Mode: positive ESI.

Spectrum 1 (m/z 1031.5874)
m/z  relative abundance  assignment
81.0695  110  C6H9+
93.0695  96  C7H9+
95.0851  105  C7H11+
105.0694  144  C8H9+
107.0850  119  C8H11+
119.0850  137  C9H11+
126.0214  913  C2H8NO3S+
131.0849  94  C10H11+
133.1006  110  C10H13+
143.0849  91  C11H11+
145.1005  139  C11H13+
147.1161  94  C11H15+
157.1005  156  C12H13+
159.1161  177  C12H15+
171.1160  105  C13H15+
183.1161  100  C14H15+
185.1316  125  C14H17+
199.1473  165  C15H19+
208.0629  147  C7H14NO4S+
209.1316  281
213.1628  131  C16H21+
227.1422  202  C16H19O+
227.1775  96
319.2405  212
337.2509  373
462.2651  999  C26H40NO4S+
480.2755  539
498.2863  184
Interpretation: Ion formula C52H91N2O14S2+; adduct and structure open. Class: Steroids and steroid derivatives. Confidence 1.00. Observed at 2.6 min.
Possible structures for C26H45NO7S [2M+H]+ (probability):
0.30 taurohyocholic acid, CC(CCC(=O)NCCS(=O)(=O)O)C1CCC2C3C(O)C(O)C4CC(O)CCC4(C)C3CCC12C
0.70 something else

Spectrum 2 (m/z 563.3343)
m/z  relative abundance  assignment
55.0545  63  C4H7+
57.0338  33
60.0809  247  C3H10N+
67.0543  142  C5H7+
69.0699  77  C5H9+
79.0541  94  C6H7+
81.0698  149  C6H9+
83.0854  57  C6H11+
85.0283  999  C4H5O2+
91.0541  66  C7H7+
93.0698  133  C7H9+
95.0854  117  C7H11+
105.0698  49  C8H9+
107.0853  82  C8H11+
108.0112  60  C2H6NO2S+
109.1011  50  C8H13+
119.0854  41  C9H11+
121.1010  164  C9H13+
126.0218  503  C2H8NO3S+
133.1011  42  C10H13+
135.1166  103  C10H15+
144.1017  123  C7H14NO2+
147.1167  42  C11H15+
277.2156  60  C18H29O2+
402.2305  48  C20H36NO5S+
437.3370  36
438.3204  204  C25H44NO5+
563.3348  948  C27H51N2O8S+ precursor
Interpretation: C27H51N2O8S+; most likely C27H50N2O8S as [M+H]+. No structure assigned. Confidence 0.94. Observed at 2.6 min.
Possible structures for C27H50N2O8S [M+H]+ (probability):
0.19 C[N+](C)(C)CC(CC(=O)[O-])OC(=O)CCCCCCCC=CCCCCCCCC(=O)NCCS(=O)(=O)O (in silico)
0.81 something else

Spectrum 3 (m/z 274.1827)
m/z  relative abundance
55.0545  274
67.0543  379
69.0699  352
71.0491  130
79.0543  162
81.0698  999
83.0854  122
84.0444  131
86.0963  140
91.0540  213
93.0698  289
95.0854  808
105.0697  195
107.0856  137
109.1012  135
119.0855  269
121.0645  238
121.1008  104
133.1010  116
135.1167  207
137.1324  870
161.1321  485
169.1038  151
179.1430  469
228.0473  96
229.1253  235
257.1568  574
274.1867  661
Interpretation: No annotation. Observed at 2.6 min.

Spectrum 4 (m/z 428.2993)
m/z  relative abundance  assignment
55.0545  30
57.0337  28
60.0810  164  C3H10N+
67.0543  61  C5H7+
69.0699  32
79.0541  52  C6H7+
81.0698  69  C6H9+
83.0854  44  C6H11+
85.0283  890  C4H5O2+
91.0541  52  C7H7+
93.0697  71  C7H9+
95.0854  60  C7H11+
105.0697  24
107.0853  50  C8H11+
109.1010  25
119.0854  40  C9H11+
121.1010  98  C9H13+
131.0853  22
133.1010  44  C10H13+
135.1166  38  C10H15+
137.0959  37  C9H13O+
144.1016  43  C7H14NO2+
147.1167  34
151.1116  18
213.1633  27
249.1846  89  C16H25O2+
351.2159  44  C20H31O5+ (loss of C3H11NO)
428.3000  999  C23H42NO6+ precursor
Interpretation: Fragments are those of a acylcarnitine. Mass fits CAR 16:2;O2, C23H41NO6, as [M+H]+. Observed at 2.7 min.

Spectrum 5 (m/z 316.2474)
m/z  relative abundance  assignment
55.0545  37
57.0701  30
60.0810  88  C3H10N+
67.0543  108  C5H7+
68.0576  33
69.0699  56  C5H9+
71.0854  29
72.0807  27
79.0542  31
81.0698  112  C6H9+
82.0731  41
83.0855  29
85.0283  999  C4H5O2+
86.0963  155  C5H12N+
93.0698  42  C7H9+
95.0854  99  C7H11+
96.0889  30
107.0855  32
109.1010  34
121.1011  26
144.1014  25
146.1172  46  C7H16NO2+
257.1741  69  C14H25O4+ (loss of C3H9N)
262.2245  28
280.2355  154
298.2018  42
298.2725  26
316.2479  495  C17H34NO4+ precursor
Interpretation: Level 3: CAR 10:0 | C17H33NO4 | [M+H]+. Observed at 2.7 min.

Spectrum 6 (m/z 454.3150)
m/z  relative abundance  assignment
55.0545  34
57.0337  40
60.0809  190  C3H10N+
67.0542  105  C5H7+
69.0699  27
79.0541  63  C6H7+
81.0698  133  C6H9+
83.0854  22
85.0283  999  C4H5O2+
91.0541  83  C7H7+
93.0697  94  C7H9+
95.0854  98  C7H11+
105.0697  55  C8H9+
107.0853  39
109.1010  30
117.0695  24
119.0854  46  C9H11+
121.1009  41  C9H13+
131.0852  40
133.1010  49  C10H13+
135.1165  33
144.1017  59  C7H14NO2+
145.1010  30
147.1165  29
159.1165  40
275.2003  56  C18H27O2+
377.2317  26
454.3153  948  C25H44NO6+ precursor
Interpretation: Level 3: CAR 18:3;O2 | C25H43NO6 | [M+H]+. Observed at 2.7 min.

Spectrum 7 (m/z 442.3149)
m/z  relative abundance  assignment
55.0545  83  C4H7+
60.0810  222  C3H10N+
67.0543  132  C5H7+
69.0700  84  C5H9+
79.0543  124  C6H7+
81.0698  186  C6H9+
85.0283  999  C4H5O2+
91.0540  93  C7H7+
93.0698  161  C7H9+
95.0855  143  C7H11+
105.0696  85  C8H9+
107.0854  116  C8H11+
117.0333  178  C8H5O+
118.0364  91
121.1011  127  C9H13+
135.1166  99  C10H15+
145.0283  439  C9H5O2+
146.0315  269
149.0596  72  C9H9O2+
177.0544  771  C10H9O3+
178.0578  539
228.0475  96
243.2107  87  C18H27+
263.2007  74  C17H27O2+
265.1545  169
266.1578  244
424.2132  78
442.3180  856  C24H44NO6+ precursor
Interpretation: [M+H]+ of CAR 17:2;O2, C24H43NO6 (rule-based lipid annotation). The places of the oxygens and of any double bond are not determined. Observed at 2.7 min.

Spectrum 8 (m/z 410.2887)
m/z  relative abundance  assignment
55.0545  93  C4H7+
57.0337  45  C3H5O+
57.0701  48  C4H9+
60.0810  196  C3H10N+
67.0543  399  C5H7+
69.0699  119  C5H9+
71.0855  74  C5H11+
79.0542  187  C6H7+
81.0698  229  C6H9+
83.0855  50  C6H11+
85.0283  251  C4H5O2+
91.0541  379  C7H7+
93.0697  249  C7H9+
95.0854  199  C7H11+
99.0802  44  C6H11O+
100.1119  45  C6H14N+
105.0697  162  C8H9+
107.0854  135  C8H11+
109.1010  179  C8H13+
112.9997  119
119.0854  375  C9H11+
121.1011  95  C9H13+
133.1010  272  C10H13+
144.1019  74  C7H14NO2+
147.1167  91  C11H15+
169.0256  82
189.1636  236  C14H21+
410.2926  999  C23H40NO5+ precursor
Interpretation: CAR 16:3;O, C23H39NO5, [M+H]+; acylcarnitine by its class-specific fragments. Only the carbons, unsaturation and extra oxygens of the chain are known. Observed at 2.8 min.

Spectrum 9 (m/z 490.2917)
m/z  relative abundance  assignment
60.0809  104  C3H10N+
71.0728  33
86.0962  393  C5H12N+
98.9840  30
104.1068  363  C5H14NO+
124.9996  244  C2H6O4P+
184.0730  999  C5H15NO4P+
472.2809  30
490.2917  110  C24H45NO7P+ precursor
Interpretation: Lipid: LPC 16:3 (C24H44NO7P, [M+H]+). Observed at 2.8 min.

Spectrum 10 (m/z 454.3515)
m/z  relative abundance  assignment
55.0545  141  C4H7+
57.0701  104  C4H9+
60.0810  254  C3H10N+
67.0543  223  C5H7+
69.0700  142  C5H9+
79.0542  114  C6H7+
81.0698  325  C6H9+
85.0284  601  C4H5O2+
86.0963  530  C5H12N+
91.0539  140  C7H7+
93.0699  203  C7H9+
95.0854  220  C7H11+
104.1069  824  C5H14NO+
105.0697  159  C8H9+
107.0852  176  C8H11+
109.1012  154  C8H13+
119.0856  87  C9H11+
121.1011  134  C9H13+
124.9997  254
133.1015  112  C10H13+
145.1009  93  C11H13+
149.0964  99  C10H13O+
159.1171  84  C12H15+
184.0731  999  C9H12O4+•
282.2787  172  C18H36NO+
313.2728  101  C19H37O3+
436.2824  130
454.3531  187  C26H48NO5+ precursor
Interpretation: CAR 19:2;O, C26H47NO5, [M+H]+; acylcarnitine by its class-specific fragments. Observed at 2.8 min.

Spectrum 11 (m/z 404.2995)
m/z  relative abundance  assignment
55.0545  290  C4H7+
57.0338  178  C3H5O+
67.0543  957  C5H7+
69.0698  219  C5H9+
71.0855  175  C5H11+
79.0542  294  C6H7+
81.0698  593  C6H9+
83.0854  158  C6H11+
91.0541  277  C7H7+
93.0697  443  C7H9+
95.0490  122  C6H7O+
95.0853  353  C7H11+
99.0802  126  C6H11O+
105.0697  228  C8H9+
107.0853  191  C8H11+
109.1010  655  C8H13+
119.0854  217  C9H11+
121.1011  154  C9H13+
131.0852  123  C10H11+
155.1062  174  C9H15O2+
159.1165  138  C12H15+
173.1171  174  C9H17O3+
227.1271  118
229.1430  999  C12H21O4+
269.1738  443
277.2156  267  C18H29O2+
351.2517  396  C21H35O4+ (loss of 2 H2O + NH3)
404.2936  232
Interpretation: C21H42NO6+; most likely C21H38O6 as [M+NH4]+. No structure assigned. Confidence 0.97. Observed at 2.8 min.

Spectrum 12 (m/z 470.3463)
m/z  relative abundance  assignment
55.0544  40  C4H7+
57.0336  31
60.0809  177  C3H10N+
67.0542  85  C5H7+
69.0698  48  C5H9+
79.0541  59  C6H7+
81.0697  100  C6H9+
83.0853  40
85.0282  999  C4H5O2+
91.0540  37
93.0697  90  C7H9+
95.0853  76  C7H11+
97.1010  21
105.0696  27
107.0852  51  C8H11+
109.1010  31
119.0853  29
121.1009  108  C9H13+
133.1009  33
135.1165  79  C10H15+
144.1015  48  C7H14NO2+
147.1165  23
149.1321  25
277.2154  71  C18H29O2+
379.2469  53
470.3462  842  C26H48NO6+ precursor
Interpretation: Fragments are those of a acylcarnitine. Mass fits CAR 19:2;O2, C26H47NO6, as [M+H]+. The places of the oxygens and of any double bond are not determined. Observed at 2.8 min.

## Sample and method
Source: Mus musculus
Mass spectrometer: Q Exactive
This injection: material: stomach tissue; health: Chagas disease (infected); time: 89 days; method: C8 reverse phase, positive ESI, Q Exactive Plus, ddMS2; stomach position: right
Project: Mice GIMap Stomach Positive
